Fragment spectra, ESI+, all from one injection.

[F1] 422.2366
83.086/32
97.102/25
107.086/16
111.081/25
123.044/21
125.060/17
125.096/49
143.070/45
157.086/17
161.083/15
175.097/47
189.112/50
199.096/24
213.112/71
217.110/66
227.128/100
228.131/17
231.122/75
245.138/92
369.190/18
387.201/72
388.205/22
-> The ion is C19H36NO9+. Class: Glycerolipids. Elutes at 3.5 min.
Annotated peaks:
m/z 83.086 C6H11+
m/z 97.102 C7H13+
m/z 107.086 C8H11+
m/z 111.081 C7H11O+
m/z 123.044 C7H7O2+
m/z 125.060 C7H9O2+
m/z 143.070 C7H11O3+
m/z 157.086 C8H13O3+
m/z 161.083 C10H11NO+•
m/z 175.097 C8H15O4+
m/z 189.112 C9H17O4+
m/z 199.096 C10H15O4+
m/z 213.112 C11H17O4+
m/z 217.110 C13H15NO2+•
m/z 227.128 C12H19O4+
m/z 231.122 C11H19O5+
m/z 245.138 C12H21O5+
m/z 369.190 C19H29O7+
m/z 387.201 C19H31O8+

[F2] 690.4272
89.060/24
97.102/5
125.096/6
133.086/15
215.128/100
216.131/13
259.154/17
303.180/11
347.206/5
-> C31H64NO15+; most likely C31H60O15 as [M+NH4]+. No structure assigned. Elutes at 3.5 min.
Chance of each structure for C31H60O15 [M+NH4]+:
O=C(O)CCCCCCCC(=O)OCCOCCOCCOCCOCCOCCOCCOCCOCCOCCOCCO (in silico) 20%
other 80%
Annotated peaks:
m/z 89.060 C4H9O2+
m/z 97.102 C7H13+
m/z 133.086 C6H13O3+
m/z 215.128 C11H19O4+
m/z 259.154 C13H23O5+
m/z 303.180 C15H27O6+
m/z 347.206 C17H31O7+

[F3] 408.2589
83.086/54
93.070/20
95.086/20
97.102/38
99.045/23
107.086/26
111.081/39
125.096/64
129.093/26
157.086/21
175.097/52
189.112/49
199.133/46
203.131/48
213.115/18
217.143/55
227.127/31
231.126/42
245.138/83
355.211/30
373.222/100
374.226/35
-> The ion is C19H38NO8+. Elutes at 3.6 min.
Annotated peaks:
m/z 83.086 C6H11+
m/z 93.070 C7H9+
m/z 95.086 C7H11+
m/z 97.102 C7H13+
m/z 99.045 C5H7O2+
m/z 107.086 C8H11+
m/z 111.081 C7H11O+
m/z 157.086 C8H13O3+
m/z 175.097 C8H15O4+
m/z 189.112 C9H17O4+
m/z 199.133 C11H19O3+
m/z 203.131 C13H17NO+•
m/z 213.115 C14H15NO+•
m/z 217.143 C11H21O4+
m/z 245.138 C12H21O5+
m/z 355.211 C19H31O6+
m/z 373.222 C19H33O7+

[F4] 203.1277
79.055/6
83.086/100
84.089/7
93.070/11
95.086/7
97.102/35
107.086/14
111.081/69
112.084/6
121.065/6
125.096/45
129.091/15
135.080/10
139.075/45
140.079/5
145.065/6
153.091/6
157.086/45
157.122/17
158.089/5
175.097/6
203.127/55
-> The ion is C10H19O4+. Possibly an in-source product of F3. Elutes at 3.6 min.
Annotated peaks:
m/z 79.055 C6H7+
m/z 83.086 C6H11+
m/z 93.070 C7H9+
m/z 95.086 C7H11+
m/z 97.102 C7H13+
m/z 107.086 C8H11+
m/z 111.081 C7H11O+
m/z 121.065 C8H9O+
m/z 129.091 C7H13O2+
m/z 135.080 C9H11O+
m/z 139.075 C8H11O2+
m/z 153.091 C9H13O2+
m/z 157.086 C8H13O3+
m/z 157.122 C9H17O2+
m/z 175.097 C8H15O4+
m/z 203.127 C10H19O4+ (precursor)

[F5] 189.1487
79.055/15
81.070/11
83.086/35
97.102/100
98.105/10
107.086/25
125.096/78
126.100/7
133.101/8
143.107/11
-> C10H21O3+; most likely C10H20O3 as [M+H]+. No structure assigned. Class: Fatty Acyls. Elutes at 3.7 min.
Annotated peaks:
m/z 79.055 C6H7+
m/z 81.070 C6H9+
m/z 83.086 C6H11+
m/z 97.102 C7H13+
m/z 107.086 C8H11+
m/z 143.107 C8H15O2+

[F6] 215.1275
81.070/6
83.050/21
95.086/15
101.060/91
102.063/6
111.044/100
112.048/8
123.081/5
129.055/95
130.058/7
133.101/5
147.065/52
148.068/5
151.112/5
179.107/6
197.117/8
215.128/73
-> The ion is C11H19O4+. Elutes at 3.7 min.
Annotated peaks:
m/z 81.070 C6H9+
m/z 83.050 C5H7O+
m/z 95.086 C7H11+
m/z 101.060 C5H9O2+
m/z 111.044 C6H7O2+
m/z 129.055 C6H9O3+
m/z 133.101 C10H13+
m/z 147.065 C6H11O4+
m/z 151.112 C10H15O+
m/z 179.107 C11H15O2+
m/z 197.117 C11H17O3+
m/z 215.128 C11H19O4+ (precursor)

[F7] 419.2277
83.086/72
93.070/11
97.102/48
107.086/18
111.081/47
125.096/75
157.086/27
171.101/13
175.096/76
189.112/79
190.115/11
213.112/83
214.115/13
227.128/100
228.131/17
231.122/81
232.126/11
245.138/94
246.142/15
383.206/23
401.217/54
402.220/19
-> The ion is C20H35O9+. Elutes at 3.8 min.
Annotated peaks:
m/z 83.086 C6H11+
m/z 93.070 C7H9+
m/z 97.102 C7H13+
m/z 107.086 C8H11+
m/z 111.081 C7H11O+
m/z 157.086 C8H13O3+
m/z 171.101 C9H15O3+
m/z 175.096 C8H15O4+
m/z 189.112 C9H17O4+
m/z 213.112 C11H17O4+
m/z 227.128 C12H19O4+
m/z 231.122 C11H19O5+
m/z 245.138 C12H21O5+
m/z 383.206 C20H31O7+
m/z 401.217 C20H33O8+

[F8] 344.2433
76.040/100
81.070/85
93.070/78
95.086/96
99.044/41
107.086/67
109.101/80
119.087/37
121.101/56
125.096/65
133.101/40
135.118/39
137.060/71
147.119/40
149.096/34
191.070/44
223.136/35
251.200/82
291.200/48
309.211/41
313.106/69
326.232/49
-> C18H34NO5+; most likely C18H33NO5 as [M+H]+. No structure assigned. Class: Carboxylic acids and derivatives. Elutes at 3.8 min.
Chance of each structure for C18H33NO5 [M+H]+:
O=C(O)CNC(=O)CCCCCCCCC(=O)CCCCCCO (in silico) 9%
16-(carboxymethylamino)-16-oxohexadecanoic acid, O=C(O)CCCCCCCCCCCCCCC(=O)NCC(=O)O (in silico) 3%
other 88%
Annotated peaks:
m/z 76.040 C2H6NO2+
m/z 81.070 C6H9+
m/z 93.070 C7H9+
m/z 95.086 C7H11+
m/z 99.044 C5H7O2+
m/z 107.086 C8H11+
m/z 109.101 C8H13+
m/z 121.101 C9H13+
m/z 133.101 C10H13+
m/z 137.060 C8H9O2+
m/z 149.096 C10H13O+
m/z 251.200 C16H27O2+
m/z 326.232 C18H32NO4+

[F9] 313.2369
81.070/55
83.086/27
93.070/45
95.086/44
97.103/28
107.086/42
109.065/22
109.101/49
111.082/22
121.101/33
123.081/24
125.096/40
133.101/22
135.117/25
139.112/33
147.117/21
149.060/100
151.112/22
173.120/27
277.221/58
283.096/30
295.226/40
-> The ion is C18H33O4+. Elutes at 3.8 min.
Annotated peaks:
m/z 81.070 C6H9+
m/z 83.086 C6H11+
m/z 93.070 C7H9+
m/z 95.086 C7H11+
m/z 107.086 C8H11+
m/z 109.065 C7H9O+
m/z 109.101 C8H13+
m/z 121.101 C9H13+
m/z 133.101 C10H13+
m/z 135.117 C10H15+
m/z 139.112 C9H15O+
m/z 147.117 C11H15+
m/z 149.060 C9H9O2+
m/z 151.112 C10H15O+
m/z 295.226 C18H31O3+

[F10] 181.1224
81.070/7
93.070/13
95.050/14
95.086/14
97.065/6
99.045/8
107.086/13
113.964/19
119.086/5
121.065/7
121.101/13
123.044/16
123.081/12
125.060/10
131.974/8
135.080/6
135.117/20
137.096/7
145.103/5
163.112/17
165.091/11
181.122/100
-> The ion is C11H17O2+. Elutes at 3.9 min.
Annotated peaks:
m/z 81.070 C6H9+
m/z 93.070 C7H9+
m/z 95.050 C6H7O+
m/z 95.086 C7H11+
m/z 97.065 C6H9O+
m/z 99.045 C5H7O2+
m/z 107.086 C8H11+
m/z 119.086 C9H11+
m/z 121.065 C8H9O+
m/z 121.101 C9H13+
m/z 123.044 C7H7O2+
m/z 125.060 C7H9O2+
m/z 135.080 C9H11O+
m/z 135.117 C10H15+
m/z 137.096 C9H13O+
m/z 163.112 C11H15O+
m/z 165.091 C10H13O2+
m/z 181.122 C11H17O2+ (precursor)

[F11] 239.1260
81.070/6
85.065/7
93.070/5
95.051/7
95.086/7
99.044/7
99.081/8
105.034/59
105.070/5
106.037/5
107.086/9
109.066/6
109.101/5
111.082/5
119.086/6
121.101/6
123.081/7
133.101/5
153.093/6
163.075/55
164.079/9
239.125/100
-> C11H20NaO4+; most likely C11H20O4 as [M+Na]+. No structure assigned. This ion alone may not settle the call. Elutes at 4.0 min.
Annotated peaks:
m/z 81.070 C6H9+
m/z 85.065 C5H9O+
m/z 93.070 C7H9+
m/z 95.086 C7H11+
m/z 99.044 C5H7O2+
m/z 99.081 C6H11O+
m/z 105.034 C7H5O+
m/z 105.070 C8H9+
m/z 107.086 C8H11+
m/z 109.101 C8H13+
m/z 119.086 C9H11+
m/z 121.101 C9H13+
m/z 133.101 C10H13+
m/z 239.125 C11H20NaO4+ (precursor)

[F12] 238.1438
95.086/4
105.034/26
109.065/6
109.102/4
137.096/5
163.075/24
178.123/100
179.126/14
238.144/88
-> The ion is C13H20NO3+. Elutes at 4.1 min.
Annotated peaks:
m/z 95.086 C7H11+
m/z 105.034 C7H5O+
m/z 109.065 C7H9O+
m/z 109.102 C8H13+
m/z 137.096 C9H13O+
m/z 163.075 C10H11O2+
m/z 178.123 C11H16NO+
m/z 238.144 C13H20NO3+ (precursor)

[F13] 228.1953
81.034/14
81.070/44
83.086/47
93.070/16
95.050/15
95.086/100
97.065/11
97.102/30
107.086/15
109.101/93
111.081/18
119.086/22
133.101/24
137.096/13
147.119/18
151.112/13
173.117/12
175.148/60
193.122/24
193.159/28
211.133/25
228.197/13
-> The ion is C13H26NO2+. Class: Fatty Acyls. Elutes at 4.2 min.
Annotated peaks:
m/z 81.034 C5H5O+
m/z 81.070 C6H9+
m/z 83.086 C6H11+
m/z 93.070 C7H9+
m/z 95.050 C6H7O+
m/z 95.086 C7H11+
m/z 97.065 C6H9O+
m/z 97.102 C7H13+
m/z 107.086 C8H11+
m/z 109.101 C8H13+
m/z 111.081 C7H11O+
m/z 119.086 C9H11+
m/z 133.101 C10H13+
m/z 151.112 C10H15O+
m/z 175.148 C13H19+
m/z 193.159 C13H21O+
m/z 228.197 C13H26NO2+ (precursor)

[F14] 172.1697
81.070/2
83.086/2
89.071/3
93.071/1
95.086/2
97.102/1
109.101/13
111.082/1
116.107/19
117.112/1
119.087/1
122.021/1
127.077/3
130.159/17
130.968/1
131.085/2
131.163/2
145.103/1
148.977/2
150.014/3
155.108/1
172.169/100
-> C10H22NO+; most likely C10H21NO as [M+H]+. No structure assigned. Elutes at 4.2 min.
Annotated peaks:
m/z 81.070 C6H9+
m/z 83.086 C6H11+
m/z 95.086 C7H11+
m/z 109.101 C8H13+
m/z 116.107 C6H14NO+
m/z 130.159 C8H20N+
m/z 172.169 C10H22NO+ (precursor)

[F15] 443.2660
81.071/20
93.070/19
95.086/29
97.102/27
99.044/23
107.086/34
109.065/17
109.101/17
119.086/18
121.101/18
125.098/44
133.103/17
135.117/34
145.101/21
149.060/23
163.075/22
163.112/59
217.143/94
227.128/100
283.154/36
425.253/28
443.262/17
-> C23H39O8+; most likely C23H38O8 as [M+H]+. No structure assigned. Elutes at 4.2 min.
Annotated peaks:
m/z 81.071 C6H9+
m/z 93.070 C7H9+
m/z 95.086 C7H11+
m/z 97.102 C7H13+
m/z 99.044 C5H7O2+
m/z 107.086 C8H11+
m/z 109.065 C7H9O+
m/z 109.101 C8H13+
m/z 119.086 C9H11+
m/z 121.101 C9H13+
m/z 135.117 C10H15+
m/z 145.101 C11H13+
m/z 149.060 C9H9O2+
m/z 163.075 C10H11O2+
m/z 163.112 C11H15O+
m/z 217.143 C11H21O4+
m/z 227.128 C12H19O4+
m/z 283.154 C15H23O5+
m/z 425.253 C23H37O7+
m/z 443.262 C23H39O8+ (precursor)

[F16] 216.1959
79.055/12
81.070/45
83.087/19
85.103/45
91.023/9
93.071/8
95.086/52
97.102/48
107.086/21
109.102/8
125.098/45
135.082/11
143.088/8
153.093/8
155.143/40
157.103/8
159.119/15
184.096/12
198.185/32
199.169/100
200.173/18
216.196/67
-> C12H26NO2+; most likely C12H25NO2 as [M+H]+. No structure assigned. Class: Organonitrogen compounds. Elutes at 4.2 min.
Chance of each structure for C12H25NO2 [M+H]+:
NAE 10:0, CCCCCCCCCC(=O)NCCO 46%
2-aminoethyl decanoate, CCCCCCCCCC(=O)OCCN 6%
other 48%
Annotated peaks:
m/z 79.055 C6H7+
m/z 81.070 C6H9+
m/z 95.086 C7H11+
m/z 97.102 C7H13+
m/z 107.086 C8H11+
m/z 155.143 C10H19O+
m/z 198.185 C12H24NO+
m/z 199.169 C12H23O2+
m/z 216.196 C12H26NO2+ (precursor)

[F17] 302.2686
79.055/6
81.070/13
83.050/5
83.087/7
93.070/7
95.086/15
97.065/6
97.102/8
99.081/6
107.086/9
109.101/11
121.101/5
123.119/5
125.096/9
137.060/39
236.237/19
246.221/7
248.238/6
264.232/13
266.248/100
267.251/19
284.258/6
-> C17H36NO3+; most likely C17H35NO3 as [M+H]+. No structure assigned. Elutes at 4.3 min.
Annotated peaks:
m/z 79.055 C6H7+
m/z 81.070 C6H9+
m/z 83.050 C5H7O+
m/z 93.070 C7H9+
m/z 95.086 C7H11+
m/z 97.065 C6H9O+
m/z 97.102 C7H13+
m/z 99.081 C6H11O+
m/z 107.086 C8H11+
m/z 109.101 C8H13+
m/z 121.101 C9H13+
m/z 236.237 C16H30N+
m/z 248.238 C17H30N+
m/z 266.248 C17H32NO+
m/z 284.258 C17H34NO2+

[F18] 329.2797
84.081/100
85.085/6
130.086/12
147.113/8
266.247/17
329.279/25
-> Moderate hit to Lauroyl Lysine, CCCCCCCCCCCC(=O)NCCCCC(N)C(=O)O; C18H36N2O3 as [M+H]+. The formula is firmer than the structure. The spectrum does not separate it from Lys-C12:0. Compound class: Organic acids and derivatives > Carboxylic acids and derivatives. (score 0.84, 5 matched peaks). Elutes at 4.3 min.
Annotated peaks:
m/z 84.081 C5H10N+
m/z 130.086 C6H12NO2+
m/z 147.113 C6H15N2O2+
m/z 266.247 C17H32NO+
m/z 329.279 C18H37N2O3+ (precursor)

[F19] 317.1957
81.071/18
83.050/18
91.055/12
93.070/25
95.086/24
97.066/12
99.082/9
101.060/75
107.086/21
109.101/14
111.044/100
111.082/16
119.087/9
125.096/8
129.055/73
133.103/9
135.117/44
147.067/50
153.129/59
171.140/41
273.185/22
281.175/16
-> C16H29O6+; most likely C16H28O6 as [M+H]+. No structure assigned. Elutes at 4.3 min.
Annotated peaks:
m/z 83.050 C5H7O+
m/z 91.055 C7H7+
m/z 93.070 C7H9+
m/z 95.086 C7H11+
m/z 101.060 C5H9O2+
m/z 107.086 C8H11+
m/z 109.101 C8H13+
m/z 111.044 C6H7O2+
m/z 129.055 C6H9O3+
m/z 135.117 C10H15+
m/z 281.175 C16H25O4+

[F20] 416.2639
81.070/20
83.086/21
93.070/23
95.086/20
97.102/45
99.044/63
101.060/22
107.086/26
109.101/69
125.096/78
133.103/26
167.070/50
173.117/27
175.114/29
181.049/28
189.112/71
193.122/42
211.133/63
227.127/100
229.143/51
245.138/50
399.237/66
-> C21H38NO7+; most likely C21H34O7 as [M+NH4]+. No structure assigned. Elutes at 4.3 min.
Annotated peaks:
m/z 81.070 C6H9+
m/z 83.086 C6H11+
m/z 93.070 C7H9+
m/z 95.086 C7H11+
m/z 97.102 C7H13+
m/z 99.044 C5H7O2+
m/z 101.060 C5H9O2+
m/z 107.086 C8H11+
m/z 109.101 C8H13+
m/z 167.070 C9H11O3+
m/z 173.117 C9H17O3+
m/z 181.049 C9H9O4+
m/z 189.112 C9H17O4+
m/z 193.122 C12H17O2+
m/z 211.133 C12H19O3+
m/z 227.127 C12H19O4+
m/z 229.143 C12H21O4+
m/z 245.138 C12H21O5+
m/z 399.237 C21H35O7+

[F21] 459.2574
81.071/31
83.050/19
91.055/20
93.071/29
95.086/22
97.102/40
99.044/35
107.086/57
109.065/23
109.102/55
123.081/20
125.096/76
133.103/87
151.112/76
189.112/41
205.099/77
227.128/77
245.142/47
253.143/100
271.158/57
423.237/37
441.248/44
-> The ion is C23H39O9+. Elutes at 4.4 min.
Annotated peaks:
m/z 81.071 C6H9+
m/z 83.050 C5H7O+
m/z 91.055 C7H7+
m/z 95.086 C7H11+
m/z 97.102 C7H13+
m/z 99.044 C5H7O2+
m/z 107.086 C8H11+
m/z 109.065 C7H9O+
m/z 109.102 C8H13+
m/z 151.112 C10H15O+
m/z 189.112 C9H17O4+
m/z 227.128 C12H19O4+
m/z 253.143 C14H21O4+
m/z 423.237 C23H35O7+
m/z 441.248 C23H37O8+

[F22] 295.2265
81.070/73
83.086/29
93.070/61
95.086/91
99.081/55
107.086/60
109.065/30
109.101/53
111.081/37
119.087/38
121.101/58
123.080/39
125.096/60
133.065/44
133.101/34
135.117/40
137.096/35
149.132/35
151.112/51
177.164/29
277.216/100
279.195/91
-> C18H30O3, [M+H]+: FA 18:3;O or an isomer (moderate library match). (fatty acid). Elutes at 4.5 min.
Annotated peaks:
m/z 81.070 C6H9+
m/z 83.086 C6H11+
m/z 93.070 C7H9+
m/z 95.086 C7H11+
m/z 99.081 C6H11O+
m/z 107.086 C8H11+
m/z 109.101 C8H13+
m/z 111.081 C7H11O+
m/z 121.101 C9H13+
m/z 133.101 C10H13+
m/z 135.117 C10H15+
m/z 137.096 C9H13O+
m/z 149.132 C11H17+
m/z 151.112 C10H15O+
m/z 277.216 C18H29O2+

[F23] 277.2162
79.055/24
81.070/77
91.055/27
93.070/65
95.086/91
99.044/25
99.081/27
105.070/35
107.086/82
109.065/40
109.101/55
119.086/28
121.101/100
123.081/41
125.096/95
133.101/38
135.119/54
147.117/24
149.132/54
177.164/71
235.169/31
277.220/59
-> Unassigned. Elutes at 4.5 min.

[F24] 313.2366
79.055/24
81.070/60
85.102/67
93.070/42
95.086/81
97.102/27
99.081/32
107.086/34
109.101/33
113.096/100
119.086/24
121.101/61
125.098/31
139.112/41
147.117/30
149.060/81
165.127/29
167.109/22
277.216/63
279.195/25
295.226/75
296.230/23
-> The ion is C18H33O4+. Elutes at 4.5 min.
Annotated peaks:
m/z 79.055 C6H7+
m/z 81.070 C6H9+
m/z 85.102 C6H13+
m/z 93.070 C7H9+
m/z 95.086 C7H11+
m/z 97.102 C7H13+
m/z 99.081 C6H11O+
m/z 107.086 C8H11+
m/z 109.101 C8H13+
m/z 113.096 C7H13O+
m/z 119.086 C9H11+
m/z 121.101 C9H13+
m/z 139.112 C9H15O+
m/z 147.117 C11H15+
m/z 149.060 C9H9O2+
m/z 165.127 C11H17O+
m/z 277.216 C18H29O2+
m/z 279.195 C17H27O3+
m/z 295.226 C18H31O3+

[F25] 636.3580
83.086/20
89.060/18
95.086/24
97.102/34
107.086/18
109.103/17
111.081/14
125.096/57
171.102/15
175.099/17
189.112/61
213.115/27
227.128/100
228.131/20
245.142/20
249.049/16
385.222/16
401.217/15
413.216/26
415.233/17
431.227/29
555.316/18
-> The ion is C30H54NO13+. Elutes at 4.5 min.
Annotated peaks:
m/z 83.086 C6H11+
m/z 89.060 C4H9O2+
m/z 95.086 C7H11+
m/z 97.102 C7H13+
m/z 107.086 C8H11+
m/z 111.081 C7H11O+
m/z 171.102 C9H15O3+
m/z 175.099 C11H13NO+•
m/z 189.112 C9H17O4+
m/z 213.115 C14H15NO+•
m/z 227.128 C12H19O4+
m/z 245.142 C15H19NO2+•
m/z 249.049 C8H11NO8+•
m/z 385.222 C20H33O7+
m/z 401.217 C20H33O8+
m/z 413.216 C21H33O8+
m/z 415.233 C21H35O8+
m/z 431.227 C21H35O9+
m/z 555.316 C29H47O10+

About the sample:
Listed for the study as a whole: Homo sapiens, environmental samples
Mass spectrometer: Orbitrap (Q-Exactive)
Study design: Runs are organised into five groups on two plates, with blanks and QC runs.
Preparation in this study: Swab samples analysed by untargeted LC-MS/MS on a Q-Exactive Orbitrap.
This injection: material: swab
